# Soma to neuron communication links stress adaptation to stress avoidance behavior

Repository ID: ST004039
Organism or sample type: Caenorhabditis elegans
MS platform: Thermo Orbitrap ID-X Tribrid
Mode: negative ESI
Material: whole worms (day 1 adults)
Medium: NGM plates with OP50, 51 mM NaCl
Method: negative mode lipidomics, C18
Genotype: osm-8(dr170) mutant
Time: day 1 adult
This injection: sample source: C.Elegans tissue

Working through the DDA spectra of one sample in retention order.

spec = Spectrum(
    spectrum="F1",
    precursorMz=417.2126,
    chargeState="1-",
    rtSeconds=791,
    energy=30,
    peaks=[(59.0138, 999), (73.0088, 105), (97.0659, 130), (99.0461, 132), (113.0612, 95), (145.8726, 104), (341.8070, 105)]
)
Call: The ion is C20H33O9-. Estimated probability 0.97.
Assigned peaks: m/z 59.0138 C2H3O2- | m/z 97.0659 C6H9O- | m/z 99.0461 C5H7O2- | m/z 113.0612 C6H9O2-

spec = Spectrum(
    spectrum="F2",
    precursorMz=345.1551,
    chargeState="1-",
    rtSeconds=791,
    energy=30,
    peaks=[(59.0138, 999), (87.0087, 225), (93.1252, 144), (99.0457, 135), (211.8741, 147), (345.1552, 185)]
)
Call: The ion is C16H25O8-. Estimated probability 0.91.
Assigned peaks: m/z 59.0138 C2H3O2- | m/z 87.0087 C3H3O3- | m/z 99.0457 C5H7O2- | m/z 345.1552 precursor

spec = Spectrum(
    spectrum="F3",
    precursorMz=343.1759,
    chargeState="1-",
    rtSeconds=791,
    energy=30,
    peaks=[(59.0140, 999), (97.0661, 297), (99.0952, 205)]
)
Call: The ion is C17H27O7-. Estimated probability 0.99.
Assigned peaks: m/z 59.0140 C2H3O2- | m/z 97.0661 C6H9O-

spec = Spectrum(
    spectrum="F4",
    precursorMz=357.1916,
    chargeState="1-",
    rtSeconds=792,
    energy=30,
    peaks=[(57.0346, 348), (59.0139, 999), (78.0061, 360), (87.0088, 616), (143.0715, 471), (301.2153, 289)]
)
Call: The ion is C18H29O7-. Estimated probability 0.99.
Assigned peaks: m/z 57.0346 C3H5O- | m/z 59.0139 C2H3O2- | m/z 87.0088 C3H3O3- | m/z 143.0715 C7H11O3-

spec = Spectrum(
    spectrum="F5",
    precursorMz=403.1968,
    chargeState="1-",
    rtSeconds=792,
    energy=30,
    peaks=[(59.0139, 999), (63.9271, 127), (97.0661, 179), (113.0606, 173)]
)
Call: The ion is C19H31O9-. Estimated probability 0.99.
Assigned peaks: m/z 59.0139 C2H3O2- | m/z 97.0661 C6H9O- | m/z 113.0606 C6H9O2-

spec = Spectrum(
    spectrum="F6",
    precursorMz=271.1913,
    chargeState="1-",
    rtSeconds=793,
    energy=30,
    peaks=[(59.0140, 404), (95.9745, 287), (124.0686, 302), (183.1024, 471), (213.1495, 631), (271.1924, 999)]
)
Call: The ion is C15H27O4-. Estimated probability 0.98.
Assigned peaks: m/z 59.0140 C2H3O2- | m/z 183.1024 C10H15O3- (loss of C5H12O) | m/z 213.1495 C12H21O3- (loss of C3H6O) | m/z 271.1924 precursor

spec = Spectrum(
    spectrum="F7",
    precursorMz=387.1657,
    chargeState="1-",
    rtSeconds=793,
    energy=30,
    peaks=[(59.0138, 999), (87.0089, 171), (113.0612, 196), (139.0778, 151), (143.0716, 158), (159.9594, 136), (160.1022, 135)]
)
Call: The ion is C18H27O9-. Estimated probability 0.98.
Assigned peaks: m/z 59.0138 C2H3O2- | m/z 87.0089 C3H3O3- | m/z 113.0612 C6H9O2- | m/z 143.0716 C7H11O3-

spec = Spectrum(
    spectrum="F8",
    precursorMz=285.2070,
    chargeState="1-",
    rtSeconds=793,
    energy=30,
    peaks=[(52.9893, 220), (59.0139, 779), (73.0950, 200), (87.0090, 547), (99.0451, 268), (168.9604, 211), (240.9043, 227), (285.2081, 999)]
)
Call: The ion is C16H29O4-. Estimated probability 0.99.
Assigned peaks: m/z 59.0139 C2H3O2- | m/z 87.0090 C3H3O3- | m/z 99.0451 C5H7O2- | m/z 285.2081 precursor

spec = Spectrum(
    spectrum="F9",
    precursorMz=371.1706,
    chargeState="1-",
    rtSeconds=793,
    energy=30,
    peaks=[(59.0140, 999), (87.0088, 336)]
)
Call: The ion is C18H27O8-. Estimated probability 0.99.
Assigned peaks: m/z 59.0140 C2H3O2- | m/z 87.0088 C3H3O3-

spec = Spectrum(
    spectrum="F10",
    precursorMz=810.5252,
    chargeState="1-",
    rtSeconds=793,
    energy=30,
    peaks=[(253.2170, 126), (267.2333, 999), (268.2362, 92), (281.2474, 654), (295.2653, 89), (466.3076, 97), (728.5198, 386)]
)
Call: Not annotated.

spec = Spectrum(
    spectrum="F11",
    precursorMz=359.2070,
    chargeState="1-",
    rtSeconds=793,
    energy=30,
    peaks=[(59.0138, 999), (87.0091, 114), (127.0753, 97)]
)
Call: The ion is C18H31O7-. Estimated probability 0.95.
Assigned peaks: m/z 59.0138 C2H3O2- | m/z 87.0091 C3H3O3-

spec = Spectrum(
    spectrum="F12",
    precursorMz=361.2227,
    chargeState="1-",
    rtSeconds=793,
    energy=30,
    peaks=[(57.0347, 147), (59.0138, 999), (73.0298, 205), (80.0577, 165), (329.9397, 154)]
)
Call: The ion is C18H33O7-. Estimated probability 0.98.
Assigned peaks: m/z 57.0347 C3H5O- | m/z 59.0138 C2H3O2- | m/z 73.0298 C3H5O2-
